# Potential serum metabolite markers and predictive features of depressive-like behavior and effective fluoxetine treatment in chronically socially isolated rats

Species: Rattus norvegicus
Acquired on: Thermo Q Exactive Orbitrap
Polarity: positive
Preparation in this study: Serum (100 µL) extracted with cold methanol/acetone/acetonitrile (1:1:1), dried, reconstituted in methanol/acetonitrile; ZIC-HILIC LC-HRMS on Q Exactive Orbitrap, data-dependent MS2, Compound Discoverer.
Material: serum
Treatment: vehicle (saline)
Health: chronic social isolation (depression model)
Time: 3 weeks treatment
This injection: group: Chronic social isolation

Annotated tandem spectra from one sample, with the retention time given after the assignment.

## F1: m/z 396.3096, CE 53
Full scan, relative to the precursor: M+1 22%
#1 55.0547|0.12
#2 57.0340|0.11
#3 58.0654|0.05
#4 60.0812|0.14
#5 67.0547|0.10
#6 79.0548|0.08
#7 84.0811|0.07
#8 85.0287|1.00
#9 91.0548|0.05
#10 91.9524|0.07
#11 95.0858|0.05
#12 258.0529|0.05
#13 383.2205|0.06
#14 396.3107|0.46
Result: Ion formula C23H42NO4+; adduct and structure open. Retention time: 6.00 min.
Peak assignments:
- 55.0547 C4H7+
- 57.0340 C3H5O+
- 58.0654 C3H8N+
- 60.0812 C3H10N+
- 67.0547 C5H7+
- 79.0548 C6H7+
- 84.0811 C5H10N+
- 85.0287 C4H5O2+
- 91.0548 C7H7+
- 95.0858 C7H11+
- 396.3107 C23H42NO4+ precursor

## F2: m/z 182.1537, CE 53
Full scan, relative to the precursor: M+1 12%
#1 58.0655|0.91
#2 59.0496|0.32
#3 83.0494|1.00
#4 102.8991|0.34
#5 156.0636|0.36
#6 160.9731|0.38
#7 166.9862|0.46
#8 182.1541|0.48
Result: Ion formula C11H20NO+; adduct and structure open. Retention time: 5.77 min.
Peak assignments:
- 58.0655 C3H8N+ (loss of C8H12O)
- 59.0496 C3H7O+ (loss of C8H13N)
- 83.0494 C5H7O+ (loss of C6H13N)
- 182.1541 C11H20NO+ precursor
Structure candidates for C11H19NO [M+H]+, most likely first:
- 1-(2,2,4-trimethylazetidin-1-yl)pent-2-en-1-one, CCC=CC(=O)N1C(C)CC1(C)C, p=9%
- 2-[(dimethylamino)methyl]-4,4-dimethylcyclohex-2-en-1-one, CN(C)CC1=CC(C)(C)CCC1=O, p=5%
- other, p=86%

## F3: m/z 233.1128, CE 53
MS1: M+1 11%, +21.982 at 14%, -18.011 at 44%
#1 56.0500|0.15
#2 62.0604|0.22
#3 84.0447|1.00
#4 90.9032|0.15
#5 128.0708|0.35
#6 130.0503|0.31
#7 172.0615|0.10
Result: Ion C9H17N2O5+, likely [M+H]+ of C9H16N2O5; structure open. Retention time: 5.66 min.
Peak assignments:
- 56.0500 C3H6N+ (loss of C6H11NO5)
- 62.0604 C2H8NO+ (loss of C7H9NO4)
- 84.0447 C4H6NO+ (loss of C5H11NO4)
- 128.0708 C6H10NO2+ (loss of C3H7NO3)
- 130.0503 C5H8NO3+ (loss of C4H9NO2)
- 172.0615 C7H10NO4+ (loss of C2H7NO)
Structure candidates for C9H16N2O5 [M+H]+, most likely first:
- 2-acetamido-5-(2-hydroxyethylamino)-5-oxopentanoic acid, CC(=O)NC(CCC(=O)NCCO)C(=O)O (in silico), p=16%
- other, p=84%

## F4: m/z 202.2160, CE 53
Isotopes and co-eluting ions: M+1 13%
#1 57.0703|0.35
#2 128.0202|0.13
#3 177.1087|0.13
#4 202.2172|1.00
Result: Ion formula C12H28NO+; adduct and structure open. Retention time: 4.77 min.
Peak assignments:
- 57.0703 C4H9+ (loss of C8H19NO)
- 202.2172 C12H28NO+ precursor

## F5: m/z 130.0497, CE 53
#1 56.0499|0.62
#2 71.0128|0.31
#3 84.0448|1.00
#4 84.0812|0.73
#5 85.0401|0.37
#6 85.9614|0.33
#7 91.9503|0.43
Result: Ion C5H8NO3+, likely [M+H]+ of C5H7NO3; structure open. Retention time: 5.04 min.
Peak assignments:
- 56.0499 C3H6N+ (loss of C2H2O3)
- 71.0128 C3H3O2+ (loss of C2H5NO)
- 84.0448 C4H6NO+ (loss of CH2O2)
Structure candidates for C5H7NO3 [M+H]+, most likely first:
- Pyroglutamic acid, O=C1CCC(C(=O)O)N1, p=28%
- 4-Oxoproline, O=C1CNC(C(=O)O)C1, p=5%
- other, p=67%

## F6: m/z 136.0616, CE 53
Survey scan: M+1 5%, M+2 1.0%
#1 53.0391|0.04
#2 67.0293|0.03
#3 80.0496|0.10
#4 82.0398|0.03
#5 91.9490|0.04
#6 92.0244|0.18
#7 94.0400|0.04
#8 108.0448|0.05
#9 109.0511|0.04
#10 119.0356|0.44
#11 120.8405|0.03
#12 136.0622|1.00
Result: Ion formula C5H6N5+; adduct and structure open. Retention time: 4.87 min.
Peak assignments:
- 67.0293 C3H3N2+ (loss of C2H3N3)
- 82.0398 C3H4N3+ (loss of C2H2N2)
- 92.0244 C4H2N3+ (loss of CH4N2)
- 94.0400 C4H4N3+ (loss of CH2N2)
- 109.0511 C4H5N4+ (loss of HCN)
- 119.0356 C5H3N4+ (loss of NH3)
- 136.0622 C5H6N5+ precursor

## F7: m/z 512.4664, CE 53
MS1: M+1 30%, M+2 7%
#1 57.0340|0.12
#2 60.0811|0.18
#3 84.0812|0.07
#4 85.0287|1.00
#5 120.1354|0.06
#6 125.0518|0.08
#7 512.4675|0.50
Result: Ion formula C31H62NO4+; adduct and structure open. Class: Fatty Acyls. Retention time: 5.43 min.
Peak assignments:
- 57.0340 C3H5O+
- 60.0811 C3H10N+
- 84.0812 C5H10N+
- 85.0287 C4H5O2+
- 512.4675 C31H62NO4+ precursor

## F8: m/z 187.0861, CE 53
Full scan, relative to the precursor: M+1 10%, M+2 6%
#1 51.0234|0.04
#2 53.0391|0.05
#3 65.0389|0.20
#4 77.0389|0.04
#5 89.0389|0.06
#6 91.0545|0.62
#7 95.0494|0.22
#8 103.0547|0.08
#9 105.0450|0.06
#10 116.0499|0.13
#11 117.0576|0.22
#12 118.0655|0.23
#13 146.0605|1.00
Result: Ion formula C11H11N2O+; adduct and structure open. Retention time: 5.72 min.
Peak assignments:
- 51.0234 C4H3+ (loss of C7H8N2O)
- 53.0391 C4H5+ (loss of C7H6N2O)
- 65.0389 C5H5+ (loss of C6H6N2O)
- 77.0389 C6H5+ (loss of C5H6N2O)
- 89.0389 C7H5+ (loss of C4H6N2O)
- 91.0545 C7H7+ (loss of C4H4N2O)
- 95.0494 C6H7O+ (loss of C5H4N2)
- 103.0547 C8H7+ (loss of C3H4N2O)
- 105.0450 C6H5N2+ (loss of C5H6O)
- 116.0499 C8H6N+ (loss of C3H5NO)
- 117.0576 C8H7N+•
- 118.0655 C8H8N+ (loss of C3H3NO)
- 146.0605 C9H8NO+ (loss of C2H3N)
